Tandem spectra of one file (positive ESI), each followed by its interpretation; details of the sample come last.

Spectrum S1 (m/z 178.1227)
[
m/z 56.0869 (1)
m/z 58.0656 (22) "C3H8N+ (loss of C8H8O)"
m/z 85.1207 (2)
m/z 88.0212 (3)
m/z 91.0542 (14) "C7H7+ (loss of C4H9NO)"
m/z 96.9373 (2)
m/z 102.9479 (2)
m/z 119.0492 (59) "C8H7O+ (loss of C3H9N)"
m/z 155.9748 (9)
m/z 172.9518 (2)
m/z 178.1226 (100) "C11H16NO+ precursor"
]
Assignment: Ion formula C11H16NO+; adduct and structure open. Retention 1.8 min.
Candidates for C11H16NO [M]+, with the chance of each: (3-formylphenyl)methyl-trimethylazanium, C[N+](C)(C)Cc1cccc(C=O)c1 (0.18) | (2-formylphenyl)methyl-trimethylazanium, C[N+](C)(C)Cc1ccccc1C=O (0.18) | trimethyl(phenacyl)azanium, C[N+](C)(C)CC(=O)c1ccccc1 (0.16) | (4-formylphenyl)methyl-trimethylazanium, C[N+](C)(C)Cc1ccc(C=O)cc1 (0.04) | none of these (0.44)

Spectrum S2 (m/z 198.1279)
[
m/z 74.0967 (3)
m/z 74.9379 (7)
m/z 91.0543 (100) "C7H7+ (loss of C7H9N)"
m/z 92.0577 (5)
m/z 106.0653 (3)
m/z 115.9642 (56)
m/z 116.9620 (2)
m/z 133.9748 (20)
m/z 181.1010 (5) "C14H13+ (loss of NH3)"
m/z 198.1275 (7) "C14H16N+ precursor"
]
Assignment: Ion formula C14H16N+; adduct and structure open. Class: Benzene and substituted derivatives. Retention 2.0 min.

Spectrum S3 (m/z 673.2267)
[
m/z 76.0397 (4)
m/z 76.9068 (3)
m/z 84.0450 (3)
m/z 84.0812 (4)
m/z 86.0967 (4) "C5H12N+"
m/z 98.0603 (3)
m/z 121.0285 (4) "C7H5O2+"
m/z 126.0550 (7) "C6H8NO2+"
m/z 138.0551 (100) "C7H8NO2+"
m/z 144.0656 (6) "C6H10NO3+"
m/z 168.0658 (37) "C8H10NO3+"
m/z 186.0765 (12) "C8H12NO4+"
m/z 197.0442 (6) "C9H9O5+"
m/z 204.0871 (29) "C8H14NO5+"
m/z 290.0871 (19) "C11H16NO8+"
m/z 344.7636 (3)
m/z 366.1400 (4) "C14H24NO10+"
m/z 409.0377 (3)
]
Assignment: Ion formula C25H41N2O19+; adduct and structure open. Class: Organooxygen compounds. Retention 2.1 min.
Candidates for C25H42N2O20 [M+H-H2O]+, with the chance of each: beta-Neup5Gc-(2->6)-Galp-(1->4)-GlcpNAc, CC(=O)NC1C(O)OC(CO)C(OC2OC(COC3(C(=O)O)CC(O)C(NC(=O)CO)C(C(O)C(O)CO)O3)C(O)C(O)C2O)C1O (0.09) | alpha-Neup5Gc-(2->3)-Galp-(1->4)-GlcNAcp, CC(=O)NC1C(O)OC(CO)C(OC2OC(CO)C(O)C(OC3(C(=O)O)CC(O)C(NC(=O)CO)C(C(O)C(O)CO)O3)C2O)C1O (0.04) | none of these (0.87)

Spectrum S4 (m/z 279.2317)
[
m/z 57.0704 (26) "C4H9+"
m/z 67.0548 (9) "C5H7+"
m/z 71.0495 (10) "C4H7O+"
m/z 71.0858 (11) "C5H11+"
m/z 79.0546 (9) "C6H7+"
m/z 81.0701 (42) "C6H9+ (loss of C12H22O2)"
m/z 85.1014 (7) "C6H13+ (loss of C12H18O2)"
m/z 93.0700 (13) "C7H9+ (loss of C11H22O2)"
m/z 95.0492 (36) "C6H7O+ (loss of C12H24O)"
m/z 95.0856 (39) "C7H11+ (loss of C11H20O2)"
m/z 107.0850 (7) "C8H11+ (loss of C10H20O2)"
m/z 109.0650 (15) "C7H9O+ (loss of C11H22O)"
m/z 109.1013 (12) "C8H13+ (loss of C10H18O2)"
m/z 121.1012 (16) "C9H13+ (loss of C9H18O2)"
m/z 135.1173 (7) "C10H15+ (loss of C8H16O2)"
m/z 155.1426 (7) "C10H19O+ (loss of C8H12O)"
m/z 221.1911 (16) "C15H25O+ (loss of C3H6O)"
m/z 279.2317 (100) "C18H31O2+ precursor"
]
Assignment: Ion formula C18H31O2+; adduct and structure open. Retention 2.5 min.

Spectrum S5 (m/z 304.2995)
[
m/z 58.0657 (13) "C3H8N+"
m/z 62.8912 (1)
m/z 80.0499 (2) "C5H6N+"
m/z 91.0543 (49) "C7H7+"
m/z 156.0949 (2)
m/z 212.2375 (19) "C14H30N+ (loss of C7H8)"
m/z 237.2095 (1)
m/z 304.2995 (100) "C21H38N+ precursor"
]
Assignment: Ion formula C21H38N+; adduct and structure open. Retention 2.5 min.

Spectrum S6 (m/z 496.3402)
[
m/z 66.0254 (4)
m/z 86.0965 (16) "C5H12N+"
m/z 104.1071 (68) "C5H14NO+"
m/z 135.9974 (4)
m/z 147.9560 (4)
m/z 184.0737 (100) "C5H15NO4P+"
m/z 276.8259 (4)
]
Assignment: Lipid: LPC 16:0 (C24H50NO7P, [M+H]+). The spectrum gives chain length, not branching or attachment site. Retention 2.5 min.

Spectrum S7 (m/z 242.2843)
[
m/z 57.0704 (38) "C4H9+ (loss of C12H27N)"
m/z 71.0858 (36) "C5H11+ (loss of C11H25N)"
m/z 85.1013 (18) "C6H13+ (loss of C10H23N)"
m/z 113.9644 (2)
m/z 188.9339 (1)
m/z 200.0009 (1)
m/z 208.8838 (7)
m/z 236.8791 (2)
m/z 242.2842 (100) "C16H36N+ precursor"
]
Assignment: Ion formula C16H36N+; adduct and structure open. Retention 2.5 min.

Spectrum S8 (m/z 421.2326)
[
m/z 146.9818 (44) "C2H5NaO4P+"
m/z 172.2166 (2)
m/z 175.1950 (2)
m/z 203.0445 (8) "C6H13NaO4P+"
m/z 221.0541 (16) "C6H15NaO5P+"
m/z 232.1075 (2)
m/z 246.9028 (2)
m/z 321.1436 (32) "C12H27NaO6P+ (loss of C6H12O)"
m/z 421.2324 (100) "C18H39NaO7P+ precursor"
]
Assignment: Likely formula C18H39O7P ([M+Na]+, ion C18H39NaO7P+). Retention 2.6 min.

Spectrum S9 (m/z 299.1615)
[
m/z 55.0547 (30) "C4H7+"
m/z 57.0704 (100) "C4H9+ from *CCCC"
m/z 71.0857 (6)
m/z 83.0857 (38) "C6H11+"
m/z 98.9837 (7) "H4O4P+"
m/z 101.0962 (62) "C6H13O+ from *CCOCCCC"
m/z 124.9993 (6)
m/z 143.0104 (13) "C2H8O5P+ (loss of C10H20O)"
m/z 158.1902 (30)
m/z 186.2218 (27)
m/z 199.0728 (59) "C6H16O5P+ from *OP(=O)(O)OCCOCCCC"
m/z 273.8864 (6)
m/z 282.2797 (7)
m/z 299.1614 (10) "C12H28O6P+ precursor"
]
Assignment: C12H27O6P, seen as [M+H]+. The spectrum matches Bis(2-butoxyethyl) hydrogen phosphate, CCCCOCCOP(=O)(O)OCCOCCCC (MSI level 2). Retention 2.6 min.

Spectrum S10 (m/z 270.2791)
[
m/z 57.0704 (10) "C4H9+"
m/z 71.0859 (30) "C5H11+ (loss of C12H25NO)"
m/z 73.9514 (5)
m/z 79.0102 (4)
m/z 125.9309 (5)
m/z 138.9848 (5)
m/z 158.1539 (34) "C9H20NO+ (loss of C8H16)"
m/z 252.9244 (5)
m/z 270.2793 (100) "C17H36NO+ precursor"
]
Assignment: Likely formula C17H35NO ([M+H]+, ion C17H36NO+). Retention 2.8 min.
Candidates for C17H35NO [M+H]+, with the chance of each: N,N-bis(2-ethylhexyl)formamide, CCCCC(CC)CN(C=O)CC(CC)CCCC (0.15) | N,N-dioctylformamide, CCCCCCCCN(C=O)CCCCCCCC (0.06) | N-octylnonanamide, CCCCCCCCNC(=O)CCCCCCCC (0.04) | none of these (0.75)

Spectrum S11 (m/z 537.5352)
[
m/z 56.0001 (3)
m/z 58.9101 (2)
m/z 281.2960 (26) "C18H37N2+"
m/z 282.2786 (100) "C18H36NO+"
m/z 283.2822 (4)
m/z 299.3040 (26)
]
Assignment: Likely formula C34H68N2O2 ([M+H]+, ion C34H69N2O2+). Retention 3.0 min.
Candidates for C34H68N2O2 [M+H]+, with the chance of each: N-[2-(hexadecanoylamino)ethyl]hexadecanamide, CCCCCCCCCCCCCCCC(=O)NCCNC(=O)CCCCCCCCCCCCCCC (0.51) | none of these (0.49)

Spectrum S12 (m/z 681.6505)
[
m/z 66.0010 (5)
m/z 67.0208 (5)
m/z 79.9402 (5)
m/z 100.1120 (100) "C6H14N+"
m/z 117.1387 (12) "C6H17N2+"
m/z 148.9701 (6)
m/z 268.8969 (6)
m/z 364.3589 (24) "C24H46NO+"
m/z 381.3847 (98) "C24H49N2O+"
m/z 512.8601 (8)
m/z 645.6276 (35) "C42H81N2O2+ (loss of 2 H2O)"
]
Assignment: Likely formula C42H84N2O4 ([M+H]+, ion C42H85N2O4+). Retention 3.1 min.
Candidates for C42H84N2O4 [M+H]+, with the chance of each: CCCCCCC(O)CCCCCCCCCCC(=O)NCCCCCCNC(=O)CCCCCCCCCCC(O)CCCCCC (0.30) | none of these (0.70)

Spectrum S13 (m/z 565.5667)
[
m/z 281.2948 (27) "C18H37N2+"
m/z 282.2785 (100) "C18H36NO+"
m/z 283.2821 (10)
m/z 299.3049 (18) "C18H39N2O+"
m/z 309.3259 (24) "C20H41N2+"
m/z 310.3096 (100) "C20H40NO+"
m/z 311.3129 (8)
m/z 327.3366 (16) "C20H43N2O+"
m/z 565.5640 (4) "C36H73N2O2+ precursor"
]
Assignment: Likely formula C36H72N2O2 ([M+H]+, ion C36H73N2O2+). Retention 3.5 min.
Candidates for C36H72N2O2 [M+H]+, with the chance of each: N-[2-(hexadecanoylamino)ethyl]octadecanamide, CCCCCCCCCCCCCCCCCC(=O)NCCNC(=O)CCCCCCCCCCCCCCC (0.55) | none of these (0.45)

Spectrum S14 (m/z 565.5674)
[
m/z 59.9596 (4)
m/z 98.1141 (4)
m/z 156.8527 (5)
m/z 281.2952 (43) "C18H37N2+"
m/z 282.2795 (96) "C18H36NO+"
m/z 299.3054 (35) "C18H39N2O+"
m/z 309.3265 (32) "C20H41N2+"
m/z 310.3103 (100) "C20H40NO+"
m/z 311.3116 (13)
m/z 315.3300 (5)
m/z 327.3382 (8) "C20H43N2O+"
]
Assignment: Likely formula C36H72N2O2 ([M+H]+, ion C36H73N2O2+). Class: Fatty Acyls. Retention 4.0 min.
Candidates for C36H72N2O2 [M+H]+, with the chance of each: N-[2-(hexadecanoylamino)ethyl]octadecanamide, CCCCCCCCCCCCCCCCCC(=O)NCCNC(=O)CCCCCCCCCCCCCCC (0.55) | none of these (0.45)

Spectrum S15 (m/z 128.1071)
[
m/z 60.0449 (25) "C2H6NO+ (loss of C5H8)"
m/z 69.0703 (17) "C5H9+ (loss of C2H5NO)"
m/z 86.0965 (4) "C5H12N+ (loss of C2H2O)"
m/z 88.0756 (5) "C4H10NO+ (loss of C3H4)"
m/z 128.1070 (100) "C7H14NO+ precursor"
]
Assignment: Likely formula C7H13NO ([M+H]+, ion C7H14NO+). Retention 4.5 min.
Candidates, with the chance of each: N-cyclopentylacetamide, CC(=O)NC1CCCC1 as [M+H]+ (0.28) | N-(cyclobutylmethyl)acetamide, CC(=O)NCC1CCC1 as [M+H]+ (0.04) | N-(5-hydroxypentyl)acetamide, CC(=O)NCCCCCO as [M+H-H2O]+ (in silico) (0.04) | none of these (0.64)

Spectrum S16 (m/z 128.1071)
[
m/z 55.9485 (2)
m/z 58.0656 (7) "C3H8N+ (loss of C4H6O)"
m/z 59.0607 (3)
m/z 60.0449 (36) "C2H6NO+ (loss of C5H8)"
m/z 66.9354 (3)
m/z 66.9666 (3)
m/z 69.0702 (35) "C5H9+ (loss of C2H5NO)"
m/z 88.0757 (4) "C4H10NO+ (loss of C3H4)"
m/z 100.0757 (7) "C5H10NO+ (loss of C2H4)"
m/z 128.1070 (100) "C7H14NO+ precursor"
]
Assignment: Ion formula C7H14NO+; adduct and structure open. Retention 5.0 min.
Candidates for C7H13NO [M+H]+, with the chance of each: N-cyclopentylacetamide, CC(=O)NC1CCCC1 (0.09) | 2,4,4-trimethyl-5,6-dihydro-1,3-oxazine, CC1=NC(C)(C)CCO1 (0.04) | none of these (0.87)

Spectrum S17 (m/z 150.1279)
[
m/z 59.9437 (3)
m/z 75.9863 (3)
m/z 77.9784 (3)
m/z 91.0546 (14) "C7H7+ (loss of C3H9N)"
m/z 150.1279 (100) "C10H16N+ precursor"
]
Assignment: Ion formula C10H16N+; adduct and structure open. Retention 5.1 min.

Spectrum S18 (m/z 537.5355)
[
m/z 57.0409 (2)
m/z 99.0631 (3)
m/z 281.2941 (20) "C18H37N2+"
m/z 282.2788 (100) "C18H36NO+"
m/z 282.3086 (4)
m/z 283.2825 (10)
m/z 295.2307 (3)
m/z 299.3053 (16) "C18H39N2O+"
m/z 311.8769 (3)
m/z 368.6862 (3)
]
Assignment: Likely formula C34H68N2O2 ([M+H]+, ion C34H69N2O2+). Class: Fatty Acyls. Retention 5.4 min.
Candidates for C34H68N2O2 [M+H]+, with the chance of each: N-[2-(hexadecanoylamino)ethyl]hexadecanamide, CCCCCCCCCCCCCCCC(=O)NCCNC(=O)CCCCCCCCCCCCCCC (0.50) | none of these (0.50)

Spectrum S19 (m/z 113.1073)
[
m/z 55.0547 (3)
m/z 59.0608 (2)
m/z 69.0451 (35) "C3H5N2+ (loss of C3H8)"
m/z 70.0655 (57) "C4H8N+ (loss of C2H5N)"
m/z 71.0688 (3)
m/z 71.9296 (2)
m/z 72.0810 (16) "C4H10N+ (loss of C2H3N)"
m/z 72.9373 (13)
m/z 79.0545 (2)
m/z 83.0604 (8) "C4H7N2+ (loss of C2H6)"
m/z 90.9469 (3)
m/z 96.0807 (100) "C6H10N+ (loss of NH3)"
m/z 97.0837 (2)
m/z 113.1073 (77) "C6H13N2+ precursor"
]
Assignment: Likely formula C6H12N2 ([M+H]+, ion C6H13N2+). Retention 5.7 min.

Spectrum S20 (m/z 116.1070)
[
m/z 56.0501 (5) "C3H6N+ (loss of C3H8O)"
m/z 57.0339 (3)
m/z 58.0654 (3)
m/z 60.0561 (9)
m/z 70.0653 (13) "C4H8N+ (loss of C2H6O)"
m/z 71.0858 (3)
m/z 72.0559 (31)
m/z 72.0811 (25) "C4H10N+ (loss of C2H4O)"
m/z 74.0604 (5)
m/z 74.0967 (100) "C4H12N+ (loss of C2H2O)"
m/z 74.9377 (4)
m/z 75.1001 (5)
m/z 81.0701 (11) "C6H9+ (loss of H2O + NH3)"
m/z 98.0714 (32)
m/z 98.0965 (89) "C6H12N+ (loss of H2O)"
m/z 99.0553 (4)
m/z 108.0496 (3)
m/z 116.1069 (47) "C6H14NO+ precursor"
]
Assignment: Ion formula C6H14NO+; adduct and structure open. Retention 5.7 min.

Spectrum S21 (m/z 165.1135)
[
m/z 59.0608 (5) "C2H7N2+ (loss of C6H6N2)"
m/z 66.0342 (6) "C4H4N+ (loss of C4H9N3)"
m/z 67.0295 (3)
m/z 83.0605 (70) "C4H7N2+ (loss of C4H6N2)"
m/z 107.0604 (51) "C6H7N2+ (loss of C2H6N2)"
m/z 113.9637 (6)
m/z 115.9639 (11)
m/z 116.9722 (4)
m/z 123.0917 (9) "C7H11N2+ (loss of CH2N2)"
m/z 124.0869 (48) "C6H10N3+ (loss of C2H3N)"
m/z 125.0712 (8)
m/z 125.0822 (37) "C5H9N4+ (loss of C3H4)"
m/z 142.9669 (29)
m/z 147.0916 (5)
m/z 148.0868 (100) "C8H10N3+ (loss of NH3)"
m/z 149.0709 (3)
m/z 149.0822 (8) "C7H9N4+ (loss of CH4)"
m/z 165.1137 (100) "C8H13N4+ precursor"
]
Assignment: Ion formula C8H13N4+; adduct and structure open. Retention 5.8 min.

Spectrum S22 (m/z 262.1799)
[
m/z 57.0704 (7) "C4H9+"
m/z 58.0656 (28) "C3H8N+"
m/z 63.9176 (1)
m/z 91.9464 (1)
m/z 94.1005 (1)
m/z 113.9498 (1)
m/z 119.8850 (1)
m/z 145.8401 (1)
m/z 149.0599 (2) "C9H9O2+ (loss of C7H15N)"
m/z 161.0978 (1)
m/z 164.1067 (1)
m/z 165.0908 (1)
m/z 189.0910 (5) "C12H13O2+ (loss of C4H11N)"
m/z 206.1177 (1) "C12H16NO2+ (loss of C4H8)"
m/z 245.1543 (4) "C16H21O2+ (loss of NH3)"
m/z 262.1801 (100) "C16H24NO2+ precursor"
]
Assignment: Ion formula C16H24NO2+; adduct and structure open. Retention 5.8 min.

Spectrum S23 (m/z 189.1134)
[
m/z 73.0289 (1)
m/z 107.0604 (9) "C6H7N2+ (loss of C4H6N2)"
m/z 108.0555 (1) "C5H6N3+ (loss of C5H7N)"
m/z 147.0541 (1)
m/z 148.0869 (12) "C8H10N3+ (loss of C2H3N)"
m/z 149.0711 (2)
m/z 149.0825 (2) "C7H9N4+ (loss of C3H4)"
m/z 172.0867 (6) "C10H10N3+ (loss of NH3)"
m/z 173.0821 (3) "C9H9N4+ (loss of CH4)"
m/z 189.1137 (100) "C10H13N4+ precursor"
]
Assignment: Ion formula C10H13N4+; adduct and structure open. Retention 5.8 min.

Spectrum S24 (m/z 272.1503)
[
m/z 70.0898 (2)
m/z 84.0452 (3) "C4H6NO+ (loss of C10H12N4)"
m/z 90.9766 (14)
m/z 124.0868 (6) "C6H10N3+ (loss of C8H8N2O)"
m/z 148.0872 (14) "C8H10N3+ (loss of C6H8N2O)"
m/z 149.0713 (4) "C8H9N2O+ (loss of C6H9N3)"
m/z 189.0930 (2)
m/z 189.1138 (3) "C10H13N4+ (loss of C4H5NO)"
m/z 213.1147 (3)
m/z 230.1401 (47) "C12H16N5+ (loss of C2H2O)"
m/z 231.1230 (30) "C12H15N4O+ (loss of C2H3N)"
m/z 255.1235 (3) "C14H15N4O+ (loss of NH3)"
m/z 265.1703 (3)
m/z 272.1502 (100) "C14H18N5O+ precursor"
]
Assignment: Ion formula C14H18N5O+; adduct and structure open. Another ion of the same compound would help confirm this. Retention 5.8 min.

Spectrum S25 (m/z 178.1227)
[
m/z 58.0656 (21) "C3H8N+ (loss of C8H8O)"
m/z 68.0844 (2)
m/z 88.0217 (2)
m/z 91.0541 (16) "C7H7+ (loss of C4H9NO)"
m/z 96.9373 (2)
m/z 102.9486 (2)
m/z 110.1491 (2)
m/z 119.0492 (54) "C8H7O+ (loss of C3H9N)"
m/z 155.9748 (8)
m/z 172.9536 (3)
m/z 178.1226 (100) "C11H16NO+ precursor"
]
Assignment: Ion formula C11H16NO+; adduct and structure open. Retention 9.8 min.
Candidates for C11H16NO [M]+, with the chance of each: (3-formylphenyl)methyl-trimethylazanium, C[N+](C)(C)Cc1cccc(C=O)c1 (0.18) | (2-formylphenyl)methyl-trimethylazanium, C[N+](C)(C)Cc1ccccc1C=O (0.18) | trimethyl(phenacyl)azanium, C[N+](C)(C)CC(=O)c1ccccc1 (0.16) | (4-formylphenyl)methyl-trimethylazanium, C[N+](C)(C)Cc1ccc(C=O)cc1 (0.04) | none of these (0.44)

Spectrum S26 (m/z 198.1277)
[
m/z 74.0967 (2)
m/z 74.9378 (10)
m/z 91.0543 (100) "C7H7+ (loss of C7H9N)"
m/z 92.0576 (4)
m/z 106.0651 (3)
m/z 115.9642 (61)
m/z 133.9750 (18)
m/z 181.1012 (5) "C14H13+ (loss of NH3)"
m/z 198.1277 (8) "C14H16N+ precursor"
]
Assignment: Ion formula C14H16N+; adduct and structure open. Retention 10.0 min.

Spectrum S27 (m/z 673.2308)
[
m/z 84.0450 (3)
m/z 96.0447 (4)
m/z 121.0282 (6) "C7H5O2+"
m/z 126.0551 (5) "C6H8NO2+"
m/z 138.0549 (100) "C7H8NO2+"
m/z 144.0651 (7) "C6H10NO3+"
m/z 167.0345 (6) "C8H7O4+"
m/z 168.0656 (43) "C8H10NO3+"
m/z 179.0338 (5) "C9H7O4+"
m/z 186.0762 (16) "C8H12NO4+"
m/z 204.0865 (24) "C8H14NO5+"
m/z 279.1999 (4)
m/z 290.0869 (19) "C11H16NO8+"
m/z 405.3352 (4)
]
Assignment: Ion formula C25H41N2O19+; adduct and structure open. Retention 10.1 min.
Candidates for C25H42N2O20 [M+H-H2O]+, with the chance of each: beta-Neup5Gc-(2->6)-Galp-(1->4)-GlcpNAc, CC(=O)NC1C(O)OC(CO)C(OC2OC(COC3(C(=O)O)CC(O)C(NC(=O)CO)C(C(O)C(O)CO)O3)C(O)C(O)C2O)C1O (0.09) | alpha-Neup5Gc-(2->3)-Galp-(1->4)-GlcNAcp, CC(=O)NC1C(O)OC(CO)C(OC2OC(CO)C(O)C(OC3(C(=O)O)CC(O)C(NC(=O)CO)C(C(O)C(O)CO)O3)C2O)C1O (0.04) | none of these (0.87)

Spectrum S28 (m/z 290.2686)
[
m/z 56.0500 (5) "C3H6N+"
m/z 57.0703 (4) "C4H9+"
m/z 58.0656 (5) "C3H8N+"
m/z 71.0860 (2) "C5H11+"
m/z 74.0603 (9) "C3H8NO+"
m/z 86.0602 (1)
m/z 88.0758 (10) "C4H10NO+"
m/z 118.0863 (4) "C5H12NO2+ (loss of C11H24O)"
m/z 122.0812 (7) "C4H12NO3+ (loss of C12H24)"
m/z 242.2479 (47) "C15H32NO+ (loss of CH4O2)"
m/z 243.2509 (2)
m/z 272.2585 (1)
m/z 290.2688 (100) "C16H36NO3+ precursor"
]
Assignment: Ion formula C16H36NO3+; adduct and structure open. Retention 10.3 min.

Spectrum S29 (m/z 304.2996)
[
m/z 58.0657 (19) "C3H8N+"
m/z 91.0543 (62) "C7H7+"
m/z 92.0570 (1)
m/z 212.2372 (33) "C14H30N+ (loss of C7H8)"
m/z 241.9372 (2)
m/z 258.8869 (2)
m/z 304.2996 (100) "C21H38N+ precursor"
]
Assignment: [M]+ of C21H38N: Benzododecinium, CCCCCCCCCCCC[N+](C)(C)Cc1ccccc1, or an isomer much like it. Class: Benzene and substituted derivatives. Retention 10.5 min.
Candidates for C21H38N [M]+, with the chance of each: Benzododecinium, CCCCCCCCCCCC[N+](C)(C)Cc1ccccc1 (0.48) | none of these (0.52)

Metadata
Instrument: Q Exactive
Sample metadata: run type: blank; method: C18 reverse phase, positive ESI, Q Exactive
Title: ABX 3D Mouse Plates 17-21
